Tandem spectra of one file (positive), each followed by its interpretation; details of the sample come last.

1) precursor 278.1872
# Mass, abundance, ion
91.055, 14, C7H7+
105.070, 17, C8H9+
117.070, 20, C9H9+
155.085, 8, C12H11+
179.084, 5, C14H11+ (C6H13N lost)
191.085, 14, C15H11+ (C5H13N lost)
205.100, 5, C16H13+ (C4H11N lost)
218.108, 5, 
233.133, 100, C18H17+ (C2H7N lost)
234.135, 13, 
Identity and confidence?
Ion formula C20H24N+; adduct and structure open. Likely class: Dibenzocycloheptenes. RT 0.7 min.

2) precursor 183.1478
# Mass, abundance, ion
72.083, 33, 
156.139, 100, C9H18NO+ (HCN lost)
157.141, 7, 
183.149, 42, C10H19N2O+ (precursor)
Which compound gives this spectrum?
C10H19N2O+; most likely C10H18N2O as [M+H]+. No structure assigned. RT 0.7 min.
Ranked candidates: N-(1-cyano-2-methylpropyl)-3-methylbutanamide, CC(C)CC(=O)NC(C#N)C(C)C as [M+H]+, p=0.08; Valrocemide, CCCC(CCC)C(=O)NCC(N)=O as [M+H-H2O]+, p=0.04; N-(1-cyano-2-methylpropyl)-2,2-dimethylpropanamide, CC(C)C(C#N)NC(=O)C(C)(C)C as [M+H]+, p=0.04; none of these, p=0.84

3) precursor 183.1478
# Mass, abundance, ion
72.083, 30, 
156.139, 100, C9H18NO+ (HCN lost)
157.141, 6, 
183.149, 45, C10H19N2O+ (precursor)
Identity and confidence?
C10H19N2O+; most likely C10H18N2O as [M+H]+. No structure assigned. RT 0.7 min.
Ranked candidates: N-(1-cyano-2-methylpropyl)-3-methylbutanamide, CC(C)CC(=O)NC(C#N)C(C)C as [M+H]+, p=0.08; Valrocemide, CCCC(CCC)C(=O)NCC(N)=O as [M+H-H2O]+, p=0.04; N-(1-cyano-2-methylpropyl)-2,2-dimethylpropanamide, CC(C)C(C#N)NC(=O)C(C)(C)C as [M+H]+, p=0.04; none of these, p=0.84

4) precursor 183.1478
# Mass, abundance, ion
72.083, 31, 
156.139, 100, C9H18NO+ (HCN lost)
157.141, 7, 
183.149, 43, C10H19N2O+ (precursor)
Annotation?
C10H19N2O+; most likely C10H18N2O as [M+H]+. No structure assigned. RT 0.7 min.
Ranked candidates: N-(1-cyano-2-methylpropyl)-3-methylbutanamide, CC(C)CC(=O)NC(C#N)C(C)C as [M+H]+, p=0.08; Valrocemide, CCCC(CCC)C(=O)NCC(N)=O as [M+H-H2O]+, p=0.04; N-(1-cyano-2-methylpropyl)-2,2-dimethylpropanamide, CC(C)C(C#N)NC(=O)C(C)(C)C as [M+H]+, p=0.04; none of these, p=0.84

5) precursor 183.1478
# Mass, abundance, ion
72.083, 32, 
156.139, 100, C9H18NO+ (HCN lost)
157.141, 7, 
183.149, 45, C10H19N2O+ (precursor)
What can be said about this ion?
C10H19N2O+; most likely C10H18N2O as [M+H]+. No structure assigned. RT 0.7 min.
Ranked candidates: N-(1-cyano-2-methylpropyl)-3-methylbutanamide, CC(C)CC(=O)NC(C#N)C(C)C as [M+H]+, p=0.08; Valrocemide, CCCC(CCC)C(=O)NCC(N)=O as [M+H-H2O]+, p=0.04; N-(1-cyano-2-methylpropyl)-2,2-dimethylpropanamide, CC(C)C(C#N)NC(=O)C(C)(C)C as [M+H]+, p=0.04; none of these, p=0.84

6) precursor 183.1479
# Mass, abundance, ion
72.083, 32, 
156.139, 100, C9H18NO+ (HCN lost)
157.141, 7, 
183.149, 43, C10H19N2O+ (precursor)
Identity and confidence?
C10H19N2O+; most likely C10H18N2O as [M+H]+. No structure assigned. RT 0.7 min.
Ranked candidates: N-(1-cyano-2-methylpropyl)-3-methylbutanamide, CC(C)CC(=O)NC(C#N)C(C)C as [M+H]+, p=0.08; Valrocemide, CCCC(CCC)C(=O)NCC(N)=O as [M+H-H2O]+, p=0.04; N-(1-cyano-2-methylpropyl)-2,2-dimethylpropanamide, CC(C)C(C#N)NC(=O)C(C)(C)C as [M+H]+, p=0.04; none of these, p=0.84

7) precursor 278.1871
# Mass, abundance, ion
91.055, 17, C7H7+
105.070, 21, C8H9+
117.070, 22, C9H9+
155.085, 9, C12H11+
179.085, 5, C14H11+ (C6H13N lost)
191.085, 15, C15H11+ (C5H13N lost)
205.101, 6, C16H13+ (C4H11N lost)
218.108, 6, 
233.133, 100, C18H17+ (C2H7N lost)
234.135, 13, 
Annotation?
Ion formula C20H24N+; adduct and structure open. Likely class: Dibenzocycloheptenes. RT 0.7 min.

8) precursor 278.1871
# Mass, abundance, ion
91.055, 17, C7H7+
105.070, 20, C8H9+
117.070, 22, C9H9+
155.085, 9, C12H11+
179.084, 5, C14H11+ (C6H13N lost)
191.085, 16, C15H11+ (C5H13N lost)
205.100, 6, C16H13+ (C4H11N lost)
218.108, 5, 
233.133, 100, C18H17+ (C2H7N lost)
234.135, 13, 
What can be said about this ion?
Ion formula C20H24N+; adduct and structure open. Likely class: Dibenzocycloheptenes. RT 0.7 min.

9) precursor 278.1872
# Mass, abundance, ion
91.055, 18, C7H7+
105.070, 20, C8H9+
117.070, 22, C9H9+
155.085, 10, C12H11+
179.085, 6, C14H11+ (C6H13N lost)
191.085, 16, C15H11+ (C5H13N lost)
205.100, 6, C16H13+ (C4H11N lost)
218.109, 6, 
233.133, 100, C18H17+ (C2H7N lost)
234.136, 14, 
What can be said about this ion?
Ion formula C20H24N+; adduct and structure open. Likely class: Dibenzocycloheptenes. RT 0.7 min.

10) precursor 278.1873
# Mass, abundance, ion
91.055, 17, C7H7+
105.070, 20, C8H9+
117.070, 22, C9H9+
155.085, 10, C12H11+
179.084, 5, C14H11+ (C6H13N lost)
191.085, 16, C15H11+ (C5H13N lost)
205.102, 6, C16H13+ (C4H11N lost)
218.109, 6, 
233.133, 100, C18H17+ (C2H7N lost)
234.136, 14, 
What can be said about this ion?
Ion formula C20H24N+; adduct and structure open. Likely class: Dibenzocycloheptenes. RT 0.7 min.

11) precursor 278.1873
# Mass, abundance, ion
91.055, 18, C7H7+
105.070, 21, C8H9+
117.070, 22, C9H9+
155.085, 9, C12H11+
179.085, 5, C14H11+ (C6H13N lost)
191.085, 15, C15H11+ (C5H13N lost)
205.100, 6, C16H13+ (C4H11N lost)
218.109, 5, 
233.133, 100, C18H17+ (C2H7N lost)
234.136, 14, 
Annotation?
Ion formula C20H24N+; adduct and structure open. Likely class: Dibenzocycloheptenes. RT 0.8 min.

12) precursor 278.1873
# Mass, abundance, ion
91.055, 17, C7H7+
105.070, 21, C8H9+
117.070, 21, C9H9+
155.085, 9, C12H11+
179.085, 5, C14H11+ (C6H13N lost)
191.085, 15, C15H11+ (C5H13N lost)
205.101, 5, C16H13+ (C4H11N lost)
218.109, 5, 
233.133, 100, C18H17+ (C2H7N lost)
234.135, 14, 
Identity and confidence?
Ion formula C20H24N+; adduct and structure open. Likely class: Dibenzocycloheptenes. RT 0.8 min.

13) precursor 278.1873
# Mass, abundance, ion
91.055, 17, C7H7+
105.070, 21, C8H9+
117.070, 23, C9H9+
155.086, 10, C12H11+
179.085, 5, C14H11+ (C6H13N lost)
191.085, 16, C15H11+ (C5H13N lost)
205.101, 6, C16H13+ (C4H11N lost)
218.108, 6, 
233.133, 100, C18H17+ (C2H7N lost)
234.136, 14, 
Best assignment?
Ion formula C20H24N+; adduct and structure open. Likely class: Dibenzocycloheptenes. RT 0.8 min.

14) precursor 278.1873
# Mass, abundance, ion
91.055, 14, C7H7+
105.070, 18, C8H9+
117.070, 19, C9H9+
155.085, 8, C12H11+
179.085, 4, C14H11+ (C6H13N lost)
191.085, 14, C15H11+ (C5H13N lost)
205.100, 5, C16H13+ (C4H11N lost)
218.108, 4, 
233.133, 100, C18H17+ (C2H7N lost)
234.135, 13, 
What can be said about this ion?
Ion formula C20H24N+; adduct and structure open. Likely class: Dibenzocycloheptenes. RT 0.8 min.

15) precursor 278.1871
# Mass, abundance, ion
91.055, 14, C7H7+
105.070, 18, C8H9+
117.070, 20, C9H9+
155.085, 8, C12H11+
179.084, 5, C14H11+ (C6H13N lost)
191.085, 14, C15H11+ (C5H13N lost)
205.100, 5, C16H13+ (C4H11N lost)
218.108, 5, 
233.133, 100, C18H17+ (C2H7N lost)
234.135, 14, 
Best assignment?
Ion formula C20H24N+; adduct and structure open. Likely class: Dibenzocycloheptenes. RT 0.8 min.

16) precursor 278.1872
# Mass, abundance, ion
91.055, 18, C7H7+
105.070, 21, C8H9+
117.070, 22, C9H9+
155.085, 9, C12H11+
179.084, 5, C14H11+ (C6H13N lost)
191.085, 15, C15H11+ (C5H13N lost)
205.100, 6, C16H13+ (C4H11N lost)
218.109, 5, 
233.133, 100, C18H17+ (C2H7N lost)
234.135, 14, 
What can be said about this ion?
Ion formula C20H24N+; adduct and structure open. RT 0.8 min.

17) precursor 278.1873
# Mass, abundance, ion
91.055, 18, C7H7+
105.070, 22, C8H9+
117.070, 23, C9H9+
155.085, 9, C12H11+
179.084, 5, C14H11+ (C6H13N lost)
191.085, 17, C15H11+ (C5H13N lost)
205.100, 6, C16H13+ (C4H11N lost)
218.108, 6, 
233.133, 100, C18H17+ (C2H7N lost)
234.135, 15, 
Annotation?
Ion formula C20H24N+; adduct and structure open. Likely class: Dibenzocycloheptenes. RT 0.8 min.

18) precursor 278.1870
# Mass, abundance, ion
91.055, 20, C7H7+
105.070, 23, C8H9+
117.070, 26, C9H9+
155.085, 10, C12H11+
179.085, 6, C14H11+ (C6H13N lost)
191.085, 17, C15H11+ (C5H13N lost)
205.101, 7, C16H13+ (C4H11N lost)
218.108, 6, 
233.132, 100, C18H17+ (C2H7N lost)
234.135, 14, 
What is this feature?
Ion formula C20H24N+; adduct and structure open. Likely class: Dibenzocycloheptenes. RT 0.8 min.

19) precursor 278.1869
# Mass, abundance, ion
91.055, 20, C7H7+
105.070, 27, C8H9+
117.070, 27, C9H9+
155.085, 11, C12H11+
179.085, 6, C14H11+ (C6H13N lost)
191.085, 17, C15H11+ (C5H13N lost)
205.101, 7, C16H13+ (C4H11N lost)
218.108, 6, 
233.132, 100, C18H17+ (C2H7N lost)
234.134, 16, 
What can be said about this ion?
Ion formula C20H24N+; adduct and structure open. Likely class: Dibenzocycloheptenes. RT 0.8 min.

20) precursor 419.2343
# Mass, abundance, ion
119.085, 22, C9H11+
243.173, 18, C17H23O+
267.173, 39, 
271.169, 16, 
285.184, 100, 
286.187, 23, 
295.167, 14, 
303.194, 14, 
313.179, 38, 
331.189, 29, 
What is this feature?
C24H36O4P+ fits the precursor and fragments; [M+H]+ of C24H35O4P. Structure not assigned. RT 2.7 min.

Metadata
Source given for the study: eudicotyledons
MS platform: Maxis II q-TOF
Preparation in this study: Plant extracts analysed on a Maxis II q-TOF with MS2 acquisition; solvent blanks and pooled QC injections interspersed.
Material: stem
Project: Various plant parts
